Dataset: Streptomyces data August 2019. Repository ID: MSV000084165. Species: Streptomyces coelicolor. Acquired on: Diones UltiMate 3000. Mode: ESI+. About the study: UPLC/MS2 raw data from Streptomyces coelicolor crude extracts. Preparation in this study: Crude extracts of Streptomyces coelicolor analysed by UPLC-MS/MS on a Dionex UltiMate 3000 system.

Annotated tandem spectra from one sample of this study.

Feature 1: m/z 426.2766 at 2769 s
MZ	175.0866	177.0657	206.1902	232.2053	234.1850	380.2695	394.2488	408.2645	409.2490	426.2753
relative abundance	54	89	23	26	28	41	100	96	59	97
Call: Formula only (level 4): C25H35N3O3, [M+H]+.
Fragment ions: 175.0866 = C10H11N2O+; 177.0657 = C9H9N2O2+; 206.1902 = C14H24N+; 232.2053 = C16H26N+; 234.1850 = C15H24NO+; 380.2695 = C24H34N3O+ (CH2O2 lost); 394.2488 = C24H32N3O2+ (CH4O lost); 408.2645 = C25H34N3O2+ (H2O lost); 409.2490 = C25H33N2O3+ (NH3 lost); 426.2753 = precursor

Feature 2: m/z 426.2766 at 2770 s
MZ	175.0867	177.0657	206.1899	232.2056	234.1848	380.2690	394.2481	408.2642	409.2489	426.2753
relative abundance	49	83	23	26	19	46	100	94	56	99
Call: Formula C25H35N3O3 ([M+H]+), rings plus double bonds: 10. No structure assigned.
Fragment ions: 175.0867 = C10H11N2O+; 177.0657 = C9H9N2O2+; 206.1899 = C14H24N+; 232.2056 = C16H26N+; 234.1848 = C15H24NO+; 380.2690 = C24H34N3O+ (CH2O2 lost); 394.2481 = C24H32N3O2+ (CH4O lost); 408.2642 = C25H34N3O2+ (H2O lost); 409.2489 = C25H33N2O3+ (NH3 lost); 426.2753 = precursor

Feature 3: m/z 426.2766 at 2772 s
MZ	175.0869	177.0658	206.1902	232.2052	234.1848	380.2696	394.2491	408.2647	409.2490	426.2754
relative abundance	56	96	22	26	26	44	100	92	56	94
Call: Formula only (level 4): C25H35N3O3, [M+H]+.
Fragment ions: 175.0869 = C10H11N2O+; 177.0658 = C9H9N2O2+; 206.1902 = C14H24N+; 234.1848 = C15H24NO+; 380.2696 = C24H34N3O+ (CH2O2 lost); 394.2491 = C24H32N3O2+ (CH4O lost); 408.2647 = C25H34N3O2+ (H2O lost); 409.2490 = C25H33N2O3+ (NH3 lost); 426.2754 = precursor

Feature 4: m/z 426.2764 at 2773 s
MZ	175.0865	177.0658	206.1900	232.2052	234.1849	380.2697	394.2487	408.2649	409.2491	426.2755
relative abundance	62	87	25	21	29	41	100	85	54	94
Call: Ion C25H36N3O3+; neutral C25H35N3O3, RDBE 10; structure open.
Fragment ions: 175.0865 = C10H11N2O+; 177.0658 = C9H9N2O2+; 206.1900 = C14H24N+; 232.2052 = C16H26N+; 234.1849 = C15H24NO+; 380.2697 = C24H34N3O+ (CH2O2 lost); 394.2487 = C24H32N3O2+ (CH4O lost); 408.2649 = C25H34N3O2+ (H2O lost); 409.2491 = C25H33N2O3+ (NH3 lost); 426.2755 = precursor

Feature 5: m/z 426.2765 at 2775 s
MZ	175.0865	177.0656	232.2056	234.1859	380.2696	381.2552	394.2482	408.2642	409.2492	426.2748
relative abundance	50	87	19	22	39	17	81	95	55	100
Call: Ion C25H36N3O3+; neutral C25H35N3O3, RDBE 10; structure open.
Fragment ions: 175.0865 = C10H11N2O+; 177.0656 = C9H9N2O2+; 232.2056 = C16H26N+; 234.1859 = C15H24NO+; 380.2696 = C24H34N3O+ (CH2O2 lost); 381.2552 = C24H33N2O2+ (CH3NO lost); 394.2482 = C24H32N3O2+ (CH4O lost); 408.2642 = C25H34N3O2+ (H2O lost); 409.2492 = C25H33N2O3+ (NH3 lost); 426.2748 = precursor

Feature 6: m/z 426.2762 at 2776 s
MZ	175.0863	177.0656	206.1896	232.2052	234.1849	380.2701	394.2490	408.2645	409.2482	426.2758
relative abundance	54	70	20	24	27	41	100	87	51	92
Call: Ion C25H36N3O3+; neutral C25H35N3O3, RDBE 10; structure open.
Fragment ions: 175.0863 = C10H11N2O+; 177.0656 = C9H9N2O2+; 206.1896 = C14H24N+; 232.2052 = C16H26N+; 234.1849 = C15H24NO+; 380.2701 = C24H34N3O+ (CH2O2 lost); 394.2490 = C24H32N3O2+ (CH4O lost); 408.2645 = C25H34N3O2+ (H2O lost); 409.2482 = C25H33N2O3+ (NH3 lost); 426.2758 = precursor

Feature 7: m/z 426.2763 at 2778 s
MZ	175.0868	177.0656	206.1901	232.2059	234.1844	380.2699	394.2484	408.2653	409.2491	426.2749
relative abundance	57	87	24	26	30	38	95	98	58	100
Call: C25H36N3O3+ fits the precursor and fragments; [M+H]+ of C25H35N3O3. Structure not assigned.
Fragment ions: 175.0868 = C10H11N2O+; 177.0656 = C9H9N2O2+; 206.1901 = C14H24N+; 232.2059 = C16H26N+; 380.2699 = C24H34N3O+ (CH2O2 lost); 394.2484 = C24H32N3O2+ (CH4O lost); 408.2653 = C25H34N3O2+ (H2O lost); 409.2491 = C25H33N2O3+ (NH3 lost); 426.2749 = precursor

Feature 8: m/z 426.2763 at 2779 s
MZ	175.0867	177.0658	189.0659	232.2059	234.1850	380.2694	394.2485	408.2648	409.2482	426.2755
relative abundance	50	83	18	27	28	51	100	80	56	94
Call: Formula only (level 4): C25H35N3O3, [M+H]+.
Fragment ions: 175.0867 = C10H11N2O+; 177.0658 = C9H9N2O2+; 189.0659 = C10H9N2O2+; 232.2059 = C16H26N+; 234.1850 = C15H24NO+; 380.2694 = C24H34N3O+ (CH2O2 lost); 394.2485 = C24H32N3O2+ (CH4O lost); 408.2648 = C25H34N3O2+ (H2O lost); 409.2482 = C25H33N2O3+ (NH3 lost); 426.2755 = precursor

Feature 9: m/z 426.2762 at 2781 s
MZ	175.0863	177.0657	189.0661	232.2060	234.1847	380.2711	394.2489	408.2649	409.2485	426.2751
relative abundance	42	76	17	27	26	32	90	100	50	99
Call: Formula only (level 4): C25H35N3O3, [M+H]+.
Fragment ions: 175.0863 = C10H11N2O+; 177.0657 = C9H9N2O2+; 189.0661 = C10H9N2O2+; 232.2060 = C16H26N+; 234.1847 = C15H24NO+; 380.2711 = C24H34N3O+ (CH2O2 lost); 394.2489 = C24H32N3O2+ (CH4O lost); 408.2649 = C25H34N3O2+ (H2O lost); 409.2485 = C25H33N2O3+ (NH3 lost); 426.2751 = precursor

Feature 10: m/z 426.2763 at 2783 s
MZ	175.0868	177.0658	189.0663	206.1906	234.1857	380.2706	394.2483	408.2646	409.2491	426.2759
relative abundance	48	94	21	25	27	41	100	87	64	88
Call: C25H36N3O3+ fits the precursor and fragments; [M+H]+ of C25H35N3O3. Structure not assigned.
Fragment ions: 175.0868 = C10H11N2O+; 177.0658 = C9H9N2O2+; 189.0663 = C10H9N2O2+; 206.1906 = C14H24N+; 234.1857 = C15H24NO+; 380.2706 = C24H34N3O+ (CH2O2 lost); 394.2483 = C24H32N3O2+ (CH4O lost); 408.2646 = C25H34N3O2+ (H2O lost); 409.2491 = C25H33N2O3+ (NH3 lost); 426.2759 = precursor

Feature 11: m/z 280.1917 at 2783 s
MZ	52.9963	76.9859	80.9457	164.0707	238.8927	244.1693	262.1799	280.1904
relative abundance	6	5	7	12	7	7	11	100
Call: The ion is C16H26NO3+.
Ranked candidates for C16H25NO3 [M+H]+: 0.27 Serratine, CC1(O)CC(O)C23CCCN4CCCC42C(=O)CC3C1; 0.11 CC1CC(O)C23CCCN4CCCC42C(=O)CC3C1O; 0.09 CC1CC2CC(=O)C3(O)CCCN4CCCC23C4(O)C1; 0.53 none of these
Fragment ions: 164.0707 = C9H10NO2+; 244.1693 = C16H22NO+ (2 H2O lost); 262.1799 = C16H24NO2+ (H2O lost); 280.1904 = precursor

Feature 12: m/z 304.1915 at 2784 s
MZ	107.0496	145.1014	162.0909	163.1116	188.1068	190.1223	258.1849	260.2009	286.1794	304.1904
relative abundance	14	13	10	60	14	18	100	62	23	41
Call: The ion is C18H26NO3+.
Fragment ions: 107.0496 = C7H7O+; 145.1014 = C11H13+; 162.0909 = C10H12NO+; 163.1116 = C11H15O+; 188.1068 = C12H14NO+; 190.1223 = C12H16NO+; 258.1849 = C17H24NO+ (CH2O2 lost); 260.2009 = C17H26NO+ (CO2 lost); 304.1904 = precursor

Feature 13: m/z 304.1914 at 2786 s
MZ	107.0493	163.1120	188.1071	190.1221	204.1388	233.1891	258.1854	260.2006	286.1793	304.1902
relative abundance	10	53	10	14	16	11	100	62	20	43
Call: The ion is C18H26NO3+.
Fragment ions: 107.0493 = C7H7O+; 163.1120 = C11H15O+; 188.1071 = C12H14NO+; 190.1221 = C12H16NO+; 204.1388 = C13H18NO+; 258.1854 = C17H24NO+ (CH2O2 lost); 260.2006 = C17H26NO+ (CO2 lost); 304.1902 = precursor

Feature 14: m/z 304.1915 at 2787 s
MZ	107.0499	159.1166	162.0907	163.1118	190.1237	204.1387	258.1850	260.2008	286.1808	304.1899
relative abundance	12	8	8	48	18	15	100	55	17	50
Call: The ion is C18H26NO3+.
Fragment ions: 107.0499 = C7H7O+; 159.1166 = C12H15+; 162.0907 = C10H12NO+; 163.1118 = C11H15O+; 190.1237 = C12H16NO+; 204.1387 = C13H18NO+; 258.1850 = C17H24NO+ (CH2O2 lost); 260.2008 = C17H26NO+ (CO2 lost); 286.1808 = C18H24NO2+ (H2O lost); 304.1899 = precursor

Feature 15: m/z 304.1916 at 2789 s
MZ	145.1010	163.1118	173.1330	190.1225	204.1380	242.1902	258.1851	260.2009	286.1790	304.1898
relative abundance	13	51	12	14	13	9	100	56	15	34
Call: The ion is C18H26NO3+.
Fragment ions: 145.1010 = C11H13+; 163.1118 = C11H15O+; 173.1330 = C13H17+; 190.1225 = C12H16NO+; 204.1380 = C13H18NO+; 242.1902 = C17H24N+ (CH2O3 lost); 258.1851 = C17H24NO+ (CH2O2 lost); 260.2009 = C17H26NO+ (CO2 lost); 304.1898 = precursor

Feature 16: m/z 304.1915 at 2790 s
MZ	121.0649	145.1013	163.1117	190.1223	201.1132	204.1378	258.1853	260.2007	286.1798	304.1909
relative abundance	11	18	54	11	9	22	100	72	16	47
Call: The ion is C18H26NO3+.
Fragment ions: 121.0649 = C8H9O+; 145.1013 = C11H13+; 163.1117 = C11H15O+; 190.1223 = C12H16NO+; 204.1378 = C13H18NO+; 258.1853 = C17H24NO+ (CH2O2 lost); 260.2007 = C17H26NO+ (CO2 lost); 286.1798 = C18H24NO2+ (H2O lost); 304.1909 = precursor

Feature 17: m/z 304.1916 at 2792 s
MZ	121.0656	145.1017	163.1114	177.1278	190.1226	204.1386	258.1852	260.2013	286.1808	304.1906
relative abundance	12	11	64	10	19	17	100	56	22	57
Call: The ion is C18H26NO3+.
Fragment ions: 121.0656 = C8H9O+; 145.1017 = C11H13+; 163.1114 = C11H15O+; 177.1278 = C12H17O+; 190.1226 = C12H16NO+; 204.1386 = C13H18NO+; 258.1852 = C17H24NO+ (CH2O2 lost); 260.2013 = C17H26NO+ (CO2 lost); 286.1808 = C18H24NO2+ (H2O lost); 304.1906 = precursor

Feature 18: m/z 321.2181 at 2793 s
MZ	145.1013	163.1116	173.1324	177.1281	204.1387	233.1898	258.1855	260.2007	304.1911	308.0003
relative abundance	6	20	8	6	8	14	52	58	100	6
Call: C18H29N2O3+; most likely C18H25NO3 as [M+NH4]+. No structure assigned.
Fragment ions: 145.1013 = C11H13+; 163.1116 = C11H15O+; 173.1324 = C13H17+; 177.1281 = C12H17O+; 204.1387 = C13H18NO+; 233.1898 = C16H25O+ (C2H4N2O2 lost); 258.1855 = C17H24NO+ (CH5NO2 lost); 260.2007 = C17H26NO+ (CH3NO2 lost); 304.1911 = C18H26NO3+ (NH3 lost)

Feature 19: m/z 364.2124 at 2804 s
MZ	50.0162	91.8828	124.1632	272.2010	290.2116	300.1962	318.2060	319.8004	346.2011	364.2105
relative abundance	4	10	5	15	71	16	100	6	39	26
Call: C20H30NO5+; most likely C20H29NO5 as [M+H]+. No structure assigned.
Ranked candidates for C20H29NO5 [M+H]+: 0.16 CCCCCCCCCCCC1=C(O)C(=O)C2=C(NC(C(=O)O)C2)C1=O (in silico); 0.84 none of these
Fragment ions: 272.2010 = C18H26NO+ (C2H4O4 lost); 290.2116 = C18H28NO2+ (C2H2O3 lost); 300.1962 = C19H26NO2+ (CH2O2 + H2O lost); 318.2060 = C19H28NO3+ (CH2O2 lost); 346.2011 = C20H28NO4+ (H2O lost); 364.2105 = precursor

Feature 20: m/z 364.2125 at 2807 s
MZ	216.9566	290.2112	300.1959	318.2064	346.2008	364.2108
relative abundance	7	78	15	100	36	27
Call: C20H30NO5+; most likely C20H29NO5 as [M+H]+. No structure assigned.
Ranked candidates for C20H29NO5 [M+H]+: 0.16 CCCCCCCCCCCC1=C(O)C(=O)C2=C(NC(C(=O)O)C2)C1=O (in silico); 0.84 none of these
Fragment ions: 290.2112 = C18H28NO2+ (C2H2O3 lost); 300.1959 = C19H26NO2+ (CH2O2 + H2O lost); 318.2064 = C19H28NO3+ (CH2O2 lost); 346.2008 = C20H28NO4+ (H2O lost); 364.2108 = precursor

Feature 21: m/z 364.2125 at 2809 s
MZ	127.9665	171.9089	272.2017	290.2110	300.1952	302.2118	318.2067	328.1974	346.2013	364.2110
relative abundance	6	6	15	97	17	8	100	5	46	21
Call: C20H30NO5+; most likely C20H29NO5 as [M+H]+. No structure assigned.
Ranked candidates for C20H29NO5 [M+H]+: 0.16 CCCCCCCCCCCC1=C(O)C(=O)C2=C(NC(C(=O)O)C2)C1=O (in silico); 0.84 none of these
Fragment ions: 272.2017 = C18H26NO+ (C2H4O4 lost); 290.2110 = C18H28NO2+ (C2H2O3 lost); 300.1952 = C19H26NO2+ (CH2O2 + H2O lost); 302.2118 = C19H28NO2+ (CH2O3 lost); 318.2067 = C19H28NO3+ (CH2O2 lost); 346.2013 = C20H28NO4+ (H2O lost); 364.2110 = precursor

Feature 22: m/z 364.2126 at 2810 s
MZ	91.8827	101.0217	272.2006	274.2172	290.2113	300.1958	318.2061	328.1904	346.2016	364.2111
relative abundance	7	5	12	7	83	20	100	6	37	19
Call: C20H30NO5+; most likely C20H29NO5 as [M+H]+. No structure assigned.
Ranked candidates for C20H29NO5 [M+H]+: 0.16 CCCCCCCCCCCC1=C(O)C(=O)C2=C(NC(C(=O)O)C2)C1=O (in silico); 0.84 none of these
Fragment ions: 272.2006 = C18H26NO+ (C2H4O4 lost); 274.2172 = C18H28NO+ (C2H2O4 lost); 290.2113 = C18H28NO2+ (C2H2O3 lost); 300.1958 = C19H26NO2+ (CH2O2 + H2O lost); 318.2061 = C19H28NO3+ (CH2O2 lost); 328.1904 = C20H26NO3+ (2 H2O lost); 346.2016 = C20H28NO4+ (H2O lost); 364.2111 = precursor

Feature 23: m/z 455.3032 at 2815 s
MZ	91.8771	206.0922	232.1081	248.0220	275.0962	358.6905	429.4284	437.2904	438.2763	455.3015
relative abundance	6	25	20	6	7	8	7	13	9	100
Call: Tentative composition C26H39N4O3+.
Fragment ions: 206.0922 = C10H12N3O2+; 232.1081 = C12H14N3O2+; 437.2904 = C26H37N4O2+ (H2O lost); 438.2763 = C26H36N3O3+ (NH3 lost); 455.3015 = precursor

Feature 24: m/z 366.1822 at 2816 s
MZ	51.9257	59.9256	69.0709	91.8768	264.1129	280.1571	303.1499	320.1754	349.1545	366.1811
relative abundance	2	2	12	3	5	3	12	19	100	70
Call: C21H24N3O3+; most likely C21H23N3O3 as [M+H]+. No structure assigned.
Fragment ions: 69.0709 = C5H9+; 264.1129 = C16H14N3O+; 303.1499 = C20H19N2O+ (CH5NO2 lost); 320.1754 = C20H22N3O+ (CH2O2 lost); 349.1545 = C21H21N2O3+ (NH3 lost); 366.1811 = precursor

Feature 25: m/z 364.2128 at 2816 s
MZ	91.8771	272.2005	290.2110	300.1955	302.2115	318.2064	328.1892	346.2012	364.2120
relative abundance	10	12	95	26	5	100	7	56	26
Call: C20H30NO5+; most likely C20H29NO5 as [M+H]+. No structure assigned.
Ranked candidates for C20H29NO5 [M+H]+: 0.16 CCCCCCCCCCCC1=C(O)C(=O)C2=C(NC(C(=O)O)C2)C1=O (in silico); 0.84 none of these
Fragment ions: 272.2005 = C18H26NO+ (C2H4O4 lost); 290.2110 = C18H28NO2+ (C2H2O3 lost); 300.1955 = C19H26NO2+ (CH2O2 + H2O lost); 302.2115 = C19H28NO2+ (CH2O3 lost); 318.2064 = C19H28NO3+ (CH2O2 lost); 346.2012 = C20H28NO4+ (H2O lost); 364.2120 = precursor

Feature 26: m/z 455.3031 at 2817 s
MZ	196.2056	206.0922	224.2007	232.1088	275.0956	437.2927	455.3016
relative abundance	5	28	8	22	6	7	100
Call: The ion is C26H39N4O3+.
Fragment ions: 196.2056 = C13H26N+; 206.0922 = C10H12N3O2+; 224.2007 = C14H26NO+; 232.1088 = C12H14N3O2+; 437.2927 = C26H37N4O2+ (H2O lost); 455.3016 = precursor

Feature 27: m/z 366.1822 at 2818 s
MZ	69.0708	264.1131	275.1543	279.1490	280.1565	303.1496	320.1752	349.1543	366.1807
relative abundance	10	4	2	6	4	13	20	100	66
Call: C21H24N3O3+; most likely C21H23N3O3 as [M+H]+. No structure assigned.
Fragment ions: 69.0708 = C5H9+; 264.1131 = C16H14N3O+; 279.1490 = C18H19N2O+ (C3H5NO2 lost); 303.1496 = C20H19N2O+ (CH5NO2 lost); 320.1752 = C20H22N3O+ (CH2O2 lost); 349.1543 = C21H21N2O3+ (NH3 lost); 366.1807 = precursor

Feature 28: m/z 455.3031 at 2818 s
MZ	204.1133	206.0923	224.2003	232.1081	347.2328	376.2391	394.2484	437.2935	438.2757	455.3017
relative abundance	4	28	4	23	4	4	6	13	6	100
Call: The ion is C26H39N4O3+.
Fragment ions: 204.1133 = C11H14N3O+; 206.0923 = C10H12N3O2+; 224.2003 = C14H26NO+; 232.1081 = C12H14N3O2+; 347.2328 = C20H31N2O3+; 376.2391 = C24H30N3O+ (C2H9NO2 lost); 394.2484 = C24H32N3O2+ (C2H7NO lost); 438.2757 = C26H36N3O3+ (NH3 lost); 455.3017 = precursor

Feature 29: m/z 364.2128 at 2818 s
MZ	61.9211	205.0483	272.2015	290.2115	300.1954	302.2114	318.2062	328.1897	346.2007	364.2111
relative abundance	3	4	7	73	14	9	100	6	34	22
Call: C20H30NO5+; most likely C20H29NO5 as [M+H]+. No structure assigned.
Ranked candidates for C20H29NO5 [M+H]+: 0.16 CCCCCCCCCCCC1=C(O)C(=O)C2=C(NC(C(=O)O)C2)C1=O (in silico); 0.84 none of these
Fragment ions: 272.2015 = C18H26NO+ (C2H4O4 lost); 290.2115 = C18H28NO2+ (C2H2O3 lost); 300.1954 = C19H26NO2+ (CH2O2 + H2O lost); 302.2114 = C19H28NO2+ (CH2O3 lost); 318.2062 = C19H28NO3+ (CH2O2 lost); 346.2007 = C20H28NO4+ (H2O lost); 364.2111 = precursor

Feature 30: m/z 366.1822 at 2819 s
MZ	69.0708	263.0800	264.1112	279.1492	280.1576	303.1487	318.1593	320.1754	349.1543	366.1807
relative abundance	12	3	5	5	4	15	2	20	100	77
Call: C21H24N3O3+; most likely C21H23N3O3 as [M+H]+. No structure assigned.
Fragment ions: 69.0708 = C5H9+; 279.1492 = C18H19N2O+ (C3H5NO2 lost); 303.1487 = C20H19N2O+ (CH5NO2 lost); 320.1754 = C20H22N3O+ (CH2O2 lost); 349.1543 = C21H21N2O3+ (NH3 lost); 366.1807 = precursor

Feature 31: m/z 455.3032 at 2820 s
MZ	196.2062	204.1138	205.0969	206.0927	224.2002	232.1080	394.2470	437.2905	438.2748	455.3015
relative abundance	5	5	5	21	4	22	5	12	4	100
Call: The ion is C26H39N4O3+.
Fragment ions: 196.2062 = C13H26N+; 204.1138 = C11H14N3O+; 205.0969 = C11H13N2O2+; 206.0927 = C10H12N3O2+; 224.2002 = C14H26NO+; 232.1080 = C12H14N3O2+; 437.2905 = C26H37N4O2+ (H2O lost); 438.2748 = C26H36N3O3+ (NH3 lost); 455.3015 = precursor

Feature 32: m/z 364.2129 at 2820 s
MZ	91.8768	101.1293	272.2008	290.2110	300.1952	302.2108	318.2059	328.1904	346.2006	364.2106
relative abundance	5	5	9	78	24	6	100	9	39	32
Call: C20H30NO5+; most likely C20H29NO5 as [M+H]+. No structure assigned.
Ranked candidates for C20H29NO5 [M+H]+: 0.16 CCCCCCCCCCCC1=C(O)C(=O)C2=C(NC(C(=O)O)C2)C1=O (in silico); 0.84 none of these
Fragment ions: 272.2008 = C18H26NO+ (C2H4O4 lost); 290.2110 = C18H28NO2+ (C2H2O3 lost); 300.1952 = C19H26NO2+ (CH2O2 + H2O lost); 302.2108 = C19H28NO2+ (CH2O3 lost); 318.2059 = C19H28NO3+ (CH2O2 lost); 328.1904 = C20H26NO3+ (2 H2O lost); 346.2006 = C20H28NO4+ (H2O lost); 364.2106 = precursor

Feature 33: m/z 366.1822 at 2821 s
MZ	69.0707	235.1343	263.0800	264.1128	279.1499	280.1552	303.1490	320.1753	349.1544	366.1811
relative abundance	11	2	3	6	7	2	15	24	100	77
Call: C21H24N3O3+; most likely C21H23N3O3 as [M+H]+. No structure assigned.
Fragment ions: 69.0707 = C5H9+; 264.1128 = C16H14N3O+; 279.1499 = C18H19N2O+ (C3H5NO2 lost); 303.1490 = C20H19N2O+ (CH5NO2 lost); 320.1753 = C20H22N3O+ (CH2O2 lost); 349.1544 = C21H21N2O3+ (NH3 lost); 366.1811 = precursor

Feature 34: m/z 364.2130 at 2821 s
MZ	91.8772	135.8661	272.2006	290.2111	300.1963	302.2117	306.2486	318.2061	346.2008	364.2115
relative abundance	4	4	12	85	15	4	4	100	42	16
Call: C20H30NO5+; most likely C20H29NO5 as [M+H]+. No structure assigned.
Ranked candidates for C20H29NO5 [M+H]+: 0.16 CCCCCCCCCCCC1=C(O)C(=O)C2=C(NC(C(=O)O)C2)C1=O (in silico); 0.84 none of these
Fragment ions: 272.2006 = C18H26NO+ (C2H4O4 lost); 290.2111 = C18H28NO2+ (C2H2O3 lost); 300.1963 = C19H26NO2+ (CH2O2 + H2O lost); 302.2117 = C19H28NO2+ (CH2O3 lost); 318.2061 = C19H28NO3+ (CH2O2 lost); 346.2008 = C20H28NO4+ (H2O lost); 364.2115 = precursor

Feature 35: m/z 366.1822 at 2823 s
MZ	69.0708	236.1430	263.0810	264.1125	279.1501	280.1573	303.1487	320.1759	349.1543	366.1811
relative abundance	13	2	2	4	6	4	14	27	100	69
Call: C21H24N3O3+; most likely C21H23N3O3 as [M+H]+. No structure assigned.
Fragment ions: 69.0708 = C5H9+; 264.1125 = C16H14N3O+; 279.1501 = C18H19N2O+ (C3H5NO2 lost); 303.1487 = C20H19N2O+ (CH5NO2 lost); 320.1759 = C20H22N3O+ (CH2O2 lost); 349.1543 = C21H21N2O3+ (NH3 lost); 366.1811 = precursor

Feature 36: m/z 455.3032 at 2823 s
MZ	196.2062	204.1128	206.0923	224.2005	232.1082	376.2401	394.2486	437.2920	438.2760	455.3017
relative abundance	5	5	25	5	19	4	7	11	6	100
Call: The ion is C26H39N4O3+.
Fragment ions: 196.2062 = C13H26N+; 204.1128 = C11H14N3O+; 206.0923 = C10H12N3O2+; 224.2005 = C14H26NO+; 232.1082 = C12H14N3O2+; 394.2486 = C24H32N3O2+ (C2H7NO lost); 437.2920 = C26H37N4O2+ (H2O lost); 438.2760 = C26H36N3O3+ (NH3 lost); 455.3017 = precursor

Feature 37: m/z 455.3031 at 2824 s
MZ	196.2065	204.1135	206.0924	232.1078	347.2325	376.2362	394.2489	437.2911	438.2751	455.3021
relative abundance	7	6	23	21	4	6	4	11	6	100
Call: The ion is C26H39N4O3+.
Fragment ions: 196.2065 = C13H26N+; 204.1135 = C11H14N3O+; 206.0924 = C10H12N3O2+; 232.1078 = C12H14N3O2+; 347.2325 = C20H31N2O3+; 394.2489 = C24H32N3O2+ (C2H7NO lost); 437.2911 = C26H37N4O2+ (H2O lost); 438.2751 = C26H36N3O3+ (NH3 lost); 455.3021 = precursor

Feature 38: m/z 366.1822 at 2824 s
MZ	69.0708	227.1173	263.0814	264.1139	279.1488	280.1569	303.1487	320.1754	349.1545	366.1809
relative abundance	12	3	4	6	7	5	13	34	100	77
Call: C21H24N3O3+; most likely C21H23N3O3 as [M+H]+. No structure assigned.
Fragment ions: 69.0708 = C5H9+; 264.1139 = C16H14N3O+; 279.1488 = C18H19N2O+ (C3H5NO2 lost); 303.1487 = C20H19N2O+ (CH5NO2 lost); 320.1754 = C20H22N3O+ (CH2O2 lost); 349.1545 = C21H21N2O3+ (NH3 lost); 366.1809 = precursor
